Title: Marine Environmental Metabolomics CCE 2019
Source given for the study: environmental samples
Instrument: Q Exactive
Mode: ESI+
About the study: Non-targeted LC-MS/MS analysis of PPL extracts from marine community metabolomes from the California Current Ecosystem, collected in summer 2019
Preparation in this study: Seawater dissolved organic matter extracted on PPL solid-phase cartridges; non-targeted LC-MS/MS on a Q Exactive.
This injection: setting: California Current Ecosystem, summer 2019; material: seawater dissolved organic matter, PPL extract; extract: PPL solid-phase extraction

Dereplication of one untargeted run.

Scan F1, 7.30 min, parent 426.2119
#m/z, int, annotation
243.1379, 32.7, C16H19O2+
257.1170, 33.3, 
271.1333, 42.1, 
285.1486, 44.4, C18H21O3+
299.1280, 44.5, C18H19O4+
303.1592, 38.9, C18H23O4+
313.1436, 53.2, C19H21O4+
317.1387, 47.2, C18H21O5+
327.1595, 31.9, C20H23O4+ loss of CH9NO4
331.1175, 33.3, 
331.1541, 83.3, C19H23O5+ loss of C2H9NO3
345.1326, 29.0, 
345.1701, 47.8, C20H25O5+ loss of CH7NO3
349.1272, 30.9, 
349.1651, 39.8, C19H25O6+ loss of C2H7NO2
359.1489, 69.9, C20H23O6+ loss of CH9NO2
363.1807, 53.9, C20H27O6+ loss of CH5NO2
373.1630, 40.4, 
377.1601, 77.4, C20H25O7+ loss of CH7NO
391.1757, 100.0, C21H27O7+ loss of H2O + NH3
409.1464, 28.6, 
409.1907, 70.9, 
Interpretation: Likely formula C21H28O8 ([M+NH4]+, ion C21H32NO8+).

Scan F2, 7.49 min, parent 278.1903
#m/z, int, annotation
84.0814, 7.5, C5H10N+
91.0548, 31.6, C7H7+ benzyl/tropylium
105.0703, 26.4, C8H9+
117.0702, 25.3, C9H9+
129.0701, 3.0, C10H9+
155.0856, 8.2, C12H11+
178.0777, 3.0, 
179.0856, 3.4, C14H11+ loss of C6H13N
191.0856, 14.5, C15H11+ loss of C5H13N
204.0934, 1.8, 
205.1013, 6.8, C16H13+ loss of C4H11N
218.1090, 7.9, C17H14+•
233.1326, 43.6, C18H17+ loss of C2H7N
278.1904, 100.0, C20H24N+ (precursor)
Interpretation: [M+H]+, C20H23N, CN(C)CCC=C1c2ccccc2CCc2ccccc21, Amitriptyline [level 2]

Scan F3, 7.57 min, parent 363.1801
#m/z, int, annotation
159.1171, 33.7, C12H15+
171.1167, 44.8, C13H15+
187.1119, 34.1, C13H15O+
215.1061, 36.2, 
225.1271, 44.4, C16H17O+
229.1226, 43.9, C15H17O2+
239.1432, 34.8, C17H19O+
243.1011, 39.1, 
243.1380, 48.3, C16H19O2+
257.1168, 33.1, 
257.1534, 50.0, 
271.1331, 40.3, C17H19O3+ loss of C3H8O3
271.1690, 39.3, 
285.1489, 56.6, C18H21O3+ loss of C2H6O3
299.1645, 49.6, C19H23O3+ loss of CH2O2 + H2O
303.1593, 43.3, C18H23O4+ loss of C2H4O2
313.1437, 35.8, C19H21O4+ loss of CH6O2
317.1747, 55.4, C19H25O4+ loss of CH2O2
327.1591, 36.9, C20H23O4+ loss of 2 H2O
331.1548, 35.2, C19H23O5+ loss of CH4O
345.1696, 76.4, C20H25O5+ loss of H2O
363.1811, 100.0, C20H27O6+ (precursor)
Interpretation: Ion formula C20H27O6+; adduct and structure open.

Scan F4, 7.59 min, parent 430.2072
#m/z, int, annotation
215.1076, 46.5, C14H15O2+
219.1019, 40.8, C13H15O3+
233.1170, 37.6, C14H17O3+
243.1015, 42.3, 
247.1322, 36.4, 
257.1181, 37.2, 
261.1133, 45.8, 
275.1283, 56.5, 
285.1124, 38.4, C17H17O4+
303.1224, 67.3, 
307.1544, 37.0, C17H23O5+
317.1390, 58.0, C18H21O5+
321.1335, 53.8, C17H21O6+
331.1165, 41.6, 
335.1495, 94.8, C18H23O6+ loss of C2H9NO3
345.1336, 38.0, C19H21O6+ loss of CH11NO3
349.1274, 42.7, 
353.1600, 51.1, C18H25O7+ loss of C2H7NO2
363.1436, 77.2, 
367.1758, 44.7, C19H27O7+ loss of CH5NO2
381.1551, 100.0, C19H25O8+ loss of CH7NO
395.1685, 55.6, 
Interpretation: Likely formula C20H28O9 ([M+NH4]+, ion C20H32NO9+).

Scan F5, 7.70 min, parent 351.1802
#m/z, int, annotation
145.1012, 43.2, C11H13+
157.1012, 48.6, C12H13+
171.1168, 49.0, C13H15+
173.0963, 48.7, C12H13O+
185.1327, 59.1, C14H17+
217.1226, 47.5, C14H17O2+
227.1072, 43.4, 
227.1428, 50.0, C16H19O+
231.1016, 55.2, C14H15O3+
231.1377, 54.2, 
245.1170, 51.5, 
245.1536, 61.2, C16H21O2+
255.1377, 50.5, 
259.1332, 57.1, C16H19O3+ loss of C3H8O3
273.1132, 50.6, C16H17O4+ loss of C3H10O2
273.1487, 86.8, C17H21O3+ loss of C2H6O3
287.1646, 64.8, C18H23O3+ loss of CH2O2 + H2O
291.1237, 43.8, C16H19O5+ loss of C3H8O
301.1438, 49.8, C18H21O4+ loss of CH6O2
305.1754, 60.0, C18H25O4+ loss of CH2O2
333.1698, 100.0, C19H25O5+ loss of H2O
351.1807, 72.3, C19H27O6+ (precursor)
Interpretation: Ion formula C19H27O6+; adduct and structure open.

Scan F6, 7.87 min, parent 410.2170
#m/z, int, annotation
227.1076, 28.9, 
255.1378, 32.6, 
269.1530, 36.8, 
273.1139, 30.3, 
273.1488, 26.5, C17H21O3+
287.1643, 30.3, C18H23O3+
297.1488, 40.5, C19H21O3+
301.1432, 33.7, 
315.1226, 40.4, 
315.1594, 57.4, C19H23O4+ loss of C2H9NO3
329.1752, 48.1, C20H25O4+ loss of CH7NO3
333.1328, 36.5, 
333.1701, 47.7, C19H25O5+ loss of C2H7NO2
343.1541, 52.4, C20H23O5+ loss of CH9NO2
347.1856, 47.5, C20H27O5+ loss of CH5NO2
357.1692, 33.5, 
361.1274, 48.6, 
361.1650, 57.5, C20H25O6+ loss of CH7NO
375.1415, 26.6, 
375.1804, 100.0, C21H27O6+ loss of H2O + NH3
393.1524, 45.8, 
393.1915, 87.8, C21H29O7+ loss of NH3
Interpretation: Likely formula C21H28O7 ([M+NH4]+, ion C21H32NO7+).

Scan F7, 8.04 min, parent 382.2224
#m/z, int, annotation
125.0599, 8.3, C7H9O2+
139.0754, 9.7, C8H11O2+
147.1169, 11.8, C11H15+
161.1325, 5.9, C12H17+
193.1223, 5.5, C12H17O2+
195.1381, 10.5, C12H19O2+
217.1223, 9.7, C14H17O2+
245.1173, 8.3, 
245.1898, 5.1, 
255.1745, 6.8, C18H23O+
273.1846, 21.9, 
283.1694, 8.2, C19H23O2+ loss of CH9NO4
291.1953, 21.1, 
301.1795, 27.5, 
305.1385, 5.5, C17H21O5+ loss of C3H11NO
319.1899, 19.4, 
329.1739, 7.2, 
333.1335, 5.2, 
347.1501, 5.5, 
347.1854, 100.0, C20H27O5+ loss of H2O + NH3
365.1583, 7.8, 
365.1967, 54.3, C20H29O6+ loss of NH3
Interpretation: Likely formula C20H28O6 ([M+NH4]+, ion C20H32NO6+).

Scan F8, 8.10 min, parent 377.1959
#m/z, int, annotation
157.1011, 38.2, C12H13+
183.1168, 38.3, C14H15+
211.1122, 43.5, C15H15O+
211.1475, 45.4, 
213.1281, 40.5, C15H17O+
215.1070, 40.1, C14H15O2+
239.1072, 50.6, 
257.1175, 46.4, C16H17O3+
257.1543, 43.3, C17H21O2+
271.1337, 44.4, C17H19O3+
271.1649, 38.2, 
285.1486, 49.8, C18H21O3+ loss of C3H8O3
299.1281, 54.5, C18H19O4+ loss of C3H10O2
299.1645, 65.7, C19H23O3+ loss of C2H6O3
313.1801, 43.9, C20H25O3+ loss of CH2O2 + H2O
317.1388, 54.4, C18H21O5+ loss of C3H8O
327.1591, 45.4, C20H23O4+ loss of CH6O2
341.1751, 38.5, C21H25O4+ loss of 2 H2O
345.1340, 50.0, 
345.1713, 38.0, C20H25O5+ loss of CH4O
359.1861, 65.2, C21H27O5+ loss of H2O
377.1968, 100.0, C21H29O6+ (precursor)
Interpretation: Ion formula C21H29O6+; adduct and structure open.

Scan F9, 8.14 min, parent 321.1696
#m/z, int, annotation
107.0858, 28.8, C8H11+
133.1014, 24.5, C10H13+
157.1014, 25.7, C12H13+
159.1167, 34.1, C12H15+
171.1168, 26.7, C13H15+
173.0960, 33.6, C12H13O+
173.1327, 26.0, C13H17+
175.1119, 23.8, C12H15O+
187.1121, 30.0, C13H15O+
201.0912, 25.9, C13H13O2+
201.1274, 34.1, C14H17O+
215.1074, 28.6, C14H15O2+
215.1427, 35.9, 
229.1220, 24.7, 
243.1380, 44.3, C16H19O2+ loss of C2H6O3
257.1541, 35.1, C17H21O2+ loss of CH2O2 + H2O
261.1108, 28.0, 
261.1493, 36.2, C16H21O3+ loss of C2H4O2
275.1646, 42.7, C17H23O3+ loss of CH2O2
285.1496, 24.4, C18H21O3+ loss of 2 H2O
303.1593, 66.2, C18H23O4+ loss of H2O
321.1703, 100.0, C18H25O5+ (precursor)
Interpretation: Likely formula C18H24O5 ([M+H]+, ion C18H25O5+).

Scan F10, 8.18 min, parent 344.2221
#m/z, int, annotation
95.0859, 5.1, C7H11+
98.0606, 21.3, C5H8NO+
123.0808, 6.6, C8H11O+
157.1010, 15.7, C12H13+
159.1168, 5.4, C12H15+
185.0962, 87.1, C13H13O+
202.1228, 19.1, C13H16NO+
258.1407, 5.7, 
273.1648, 11.0, C21H21+ loss of H9NO3
291.1742, 10.0, 
326.2118, 5.7, C21H28NO2+ loss of H2O
344.2224, 100.0, C21H30NO3+ (precursor)
Interpretation: Ion formula C21H30NO3+; adduct and structure open.

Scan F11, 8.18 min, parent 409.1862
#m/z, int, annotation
95.0861, 83.1, C7H11+
107.0859, 40.3, C8H11+
125.0959, 41.2, C8H13O+
133.1015, 65.0, C10H13+
175.1484, 65.1, C13H19+
211.1124, 36.3, C15H15O+
215.1065, 42.0, C14H15O2+
219.1379, 39.1, C14H19O2+
221.1539, 100.0, C14H21O2+
229.1222, 48.1, C15H17O2+
239.1071, 37.2, 
243.1381, 42.8, C16H19O2+
257.1175, 42.5, C16H17O3+
271.1339, 45.8, C17H19O3+
285.1500, 41.5, C18H21O3+
299.1284, 54.5, C18H19O4+
313.1439, 42.9, C19H21O4+ loss of C2H8O4
317.1395, 39.4, C18H21O5+ loss of C3H8O3
331.1543, 54.2, C19H23O5+ loss of C2H6O3
349.1664, 36.2, C19H25O6+ loss of C2H4O2
359.1476, 40.8, 
377.1599, 42.3, C20H25O7+ loss of CH4O
Interpretation: Likely formula C21H28O8 ([M+H]+, ion C21H29O8+).

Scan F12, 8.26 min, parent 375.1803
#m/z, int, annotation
119.0859, 19.2, C9H11+
169.1012, 20.9, C13H13+
171.1165, 22.6, C13H15+
209.1325, 20.6, C16H17+
223.1122, 21.5, C16H15O+
227.1434, 19.4, C16H19O+
237.1279, 24.3, C17H17O+
241.1228, 24.4, C16H17O2+
251.1441, 19.9, C18H19O+
255.1380, 34.2, C17H19O2+
269.1220, 19.8, 
269.1526, 33.6, 
279.1399, 18.9, 
283.1335, 22.6, C18H19O3+ loss of C3H8O3
283.1696, 20.4, C19H23O2+ loss of C2H4O4
297.1488, 43.9, C19H21O3+ loss of C2H6O3
311.1642, 23.9, C20H23O3+ loss of CH2O2 + H2O
315.1588, 32.5, 
329.1751, 31.0, C20H25O4+ loss of CH2O2
343.1544, 23.3, C20H23O5+ loss of CH4O
357.1697, 50.3, C21H25O5+ loss of H2O
375.1793, 100.0, C21H27O6+ (precursor)
Interpretation: Ion formula C21H27O6+; adduct and structure open.
